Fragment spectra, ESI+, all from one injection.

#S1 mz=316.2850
316.2841   100 = precursor; 256.2635   48 = C16H34NO+ (C2H4O2 lost); 230.2486   6 = C14H32NO+ (C4H6O2 lost); 102.0913   6 = C5H12NO+; 88.0755   8 = C4H10NO+; 87.0441   93 = C4H7O2+; 75.9663   4; 70.0656   3; 63.9426   3
Likely formula C18H37NO3 ([M+H]+, ion C18H38NO3+). (p = 0.81). RT 7.1 min.
Structure candidates for C18H37NO3 [M+H]+, most likely first: 2-[dodecyl(2-hydroxyethyl)amino]ethyl acetate, CCCCCCCCCCCCN(CCO)CCOC(C)=O, p=0.52; none of these, p=0.48

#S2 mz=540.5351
540.5353   100 = precursor; 314.3034   8; 311.2936   84 = C20H39O2+; 284.2937   28 = C18H38NO+; 283.2633   36 = C18H35O2+; 256.2633   84 = C16H34NO+; 128.1371   8; 109.9345   7; 102.0912   13 = C5H12NO+; 88.0759   18 = C4H10NO+; 85.0262   9; 80.9000   7; 71.0856   8 = C5H11+; 70.0655   8 = C4H8N+; 55.9349   6
Ion formula C34H70NO3+; adduct and structure open. (p = 0.99). RT 7.5 min.

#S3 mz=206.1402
206.1399   20 = precursor; 189.1133   12 = C10H13N4+ (NH3 lost); 189.0911   3; 184.0015   12; 165.9911   5; 165.1135   100 = C8H13N4+ (C2H3N lost); 156.9906   5; 155.9932   6; 154.9902   5; 148.0869   64 = C8H10N3+ (C2H6N2 lost); 133.9746   32; 132.9763   20; 131.9742   39; 124.0869   82 = C6H10N3+ (C4H6N2 lost); 123.0440   4; 115.9640   89; 114.9659   31; 113.9637   80; 107.0603   33 = C6H7N2+ (C4H9N3 lost); 83.0605   46 = C4H7N2+; 72.9374   9; 58.0656   10 = C3H8N+
Ion formula C10H16N5+; adduct and structure open. (p = 0.90). RT 10.2 min.

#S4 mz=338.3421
338.3420   100 = precursor; 321.3166   37; 303.3037   33 = C22H39+ (H2O + NH3 lost); 149.1328   24 = C11H17+; 142.1227   17 = C8H16NO+; 135.1169   30 = C10H15+; 125.0963   16 = C8H13O+; 123.1170   14 = C9H15+; 121.1012   19 = C9H13+; 114.0913   16 = C6H12NO+; 111.1169   25 = C8H15+; 109.1012   26 = C8H13+; 107.0857   19 = C8H11+; 97.1011   51 = C7H13+; 97.0647   16 = C6H9O+; 95.0854   30 = C7H11+; 85.1013   16 = C6H13+; 83.0856   51 = C6H11+; 81.0701   28 = C6H9+; 71.0858   24 = C5H11+; 69.0701   57 = C5H9+; 57.0703   42 = C4H9+
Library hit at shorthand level: FA 22:1 amide | C22H43NO | [M+H]+. The chain is known only by its carbons and double bonds. Class: fatty acid amide. RT 7.5 min.

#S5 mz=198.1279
198.1280   11 = precursor; 181.1005   6 = C14H13+ (NH3 lost); 136.1441   2; 133.9749   17; 125.8725   2; 115.9642   41; 112.0836   2; 106.0652   3; 91.0542   100 = C7H7+; 86.8642   2; 74.9376   3
Ion formula C14H16N+; adduct and structure open. Likely class: Benzene and substituted derivatives. (p = 0.97). RT 6.6 min.

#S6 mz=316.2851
316.2848   100 = precursor; 256.2631   61 = C16H34NO+ (C2H4O2 lost); 240.1602   7; 200.8292   7; 156.9644   6; 109.0654   6 = C7H9O+; 108.8991   6; 95.0687   6; 87.0441   68 = C4H7O2+; 70.0655   11 = C4H8N+; 56.0506   5
Ion formula C18H38NO3+; adduct and structure open. (p = 0.99). RT 6.4 min.

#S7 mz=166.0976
166.0972   32 = precursor; 149.0902   3; 125.0902   15; 125.0709   9 = C6H9N2O+ (C2H3N lost); 124.0868   100 = C6H10N3+ (C2H2O lost); 115.9639   3; 84.0808   5 = C5H10N+ (C3H2N2O lost); 84.0444   3
Likely formula C8H11N3O ([M+H]+, ion C8H12N3O+). Likely class: Organonitrogen compounds. (p = 0.99). RT 7.4 min.
Structure candidates for C8H11N3O [M+H]+, most likely first: N-(4,6-dimethylpyrimidin-2-yl)acetamide, CC(=O)Nc1nc(C)cc(C)n1, p=0.05; N-(2,5-dimethylpyrimidin-4-yl)acetamide, CC(=O)Nc1nc(C)ncc1C (in silico), p=0.05; none of these, p=0.90

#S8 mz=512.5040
512.5037   89 = precursor; 311.2955   7 = C20H39O2+; 283.2626   87 = C18H35O2+; 274.2750   8 = C16H36NO2+; 256.2636   100 = C16H34NO+; 228.2312   10 = C14H30NO+; 129.9916   5; 125.8791   6; 115.9404   6; 109.1007   6 = C8H13+; 102.0912   11 = C5H12NO+; 88.0756   13 = C4H10NO+; 70.0654   9 = C4H8N+; 57.0704   6 = C4H9+
Ion formula C32H66NO3+; adduct and structure open. (p = 0.99). RT 7.1 min.

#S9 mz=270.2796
270.2792   100 = precursor; 160.1640   3; 158.1539   41 = C9H20NO+; 131.0248   3; 121.0380   2; 73.9989   2; 71.0858   26 = C5H11+; 64.9825   2; 57.0704   21 = C4H9+; 57.0101   2
Likely formula C17H35NO ([M+H]+, ion C17H36NO+). (p = 0.97). RT 6.4 min.
Structure candidates for C17H35NO [M+H]+, most likely first: N,N-bis(2-ethylhexyl)formamide, CCCCC(CC)CN(C=O)CC(CC)CCCC, p=0.28; N,N-dioctylformamide, CCCCCCCCN(C=O)CCCCCCCC, p=0.06; N-octylnonanamide, CCCCCCCCNC(=O)CCCCCCCC, p=0.04; none of these, p=0.62

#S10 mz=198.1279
198.1271   9 = precursor; 181.1015   7 = C14H13+ (NH3 lost); 133.9741   3; 115.9640   11; 106.0650   3; 91.0542   100 = C7H7+
Ion formula C14H16N+; adduct and structure open. Likely class: Benzene and substituted derivatives. (p = 1.00). RT 7.2 min.

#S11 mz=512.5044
512.5036   100 = precursor; 463.0271   4; 311.2939   8 = C20H39O2+; 283.2631   86 = C18H35O2+; 274.2749   9 = C16H36NO2+; 271.9863   4; 256.2635   100 = C16H34NO+; 228.2325   5 = C14H30NO+; 102.0914   15 = C5H12NO+; 98.8664   4; 88.0759   13 = C4H10NO+; 88.0708   3; 70.0656   7 = C4H8N+; 57.0704   7 = C4H9+
Ion formula C32H66NO3+; adduct and structure open. (p = 0.99). RT 6.5 min.

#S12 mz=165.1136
165.1138   62 = precursor; 148.0869   100 = C8H10N3+ (NH3 lost); 142.9665   3; 133.9746   12; 132.9762   3; 131.9742   4; 124.0869   44 = C6H10N3+ (C2H3N lost); 116.9719   14; 115.9640   45; 114.9655   5; 113.9637   8; 107.0604   87 = C6H7N2+ (C2H6N2 lost); 102.9562   3; 83.0605   28 = C4H7N2+ (C4H6N2 lost); 72.9374   5; 66.0342   5 = C4H4N+ (C4H9N3 lost); 59.0608   4 = C2H7N2+
Ion formula C8H13N4+; adduct and structure open. (p = 1.00). RT 10.2 min.

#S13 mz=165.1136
165.1132   35 = precursor; 157.1946   2; 148.0867   51 = C8H10N3+ (NH3 lost); 142.9669   9; 136.0416   2; 124.0868   100 = C6H10N3+ (C2H3N lost); 114.1149   2; 107.0603   44 = C6H7N2+ (C2H6N2 lost); 84.8757   2; 83.0604   21 = C4H7N2+ (C4H6N2 lost); 66.0341   4; 59.0607   5 = C2H7N2+
Ion formula C8H13N4+; adduct and structure open. (p = 1.00). RT 7.0 min.

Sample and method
Instrument: Q Exactive
Preparation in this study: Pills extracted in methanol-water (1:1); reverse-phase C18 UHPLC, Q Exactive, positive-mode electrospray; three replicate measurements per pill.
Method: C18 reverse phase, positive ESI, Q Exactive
Drug class: beta-lactam
Extract: methanol-water (1:1)
Material: drug tablet or capsule
Treatment: Amoxicillin
Title: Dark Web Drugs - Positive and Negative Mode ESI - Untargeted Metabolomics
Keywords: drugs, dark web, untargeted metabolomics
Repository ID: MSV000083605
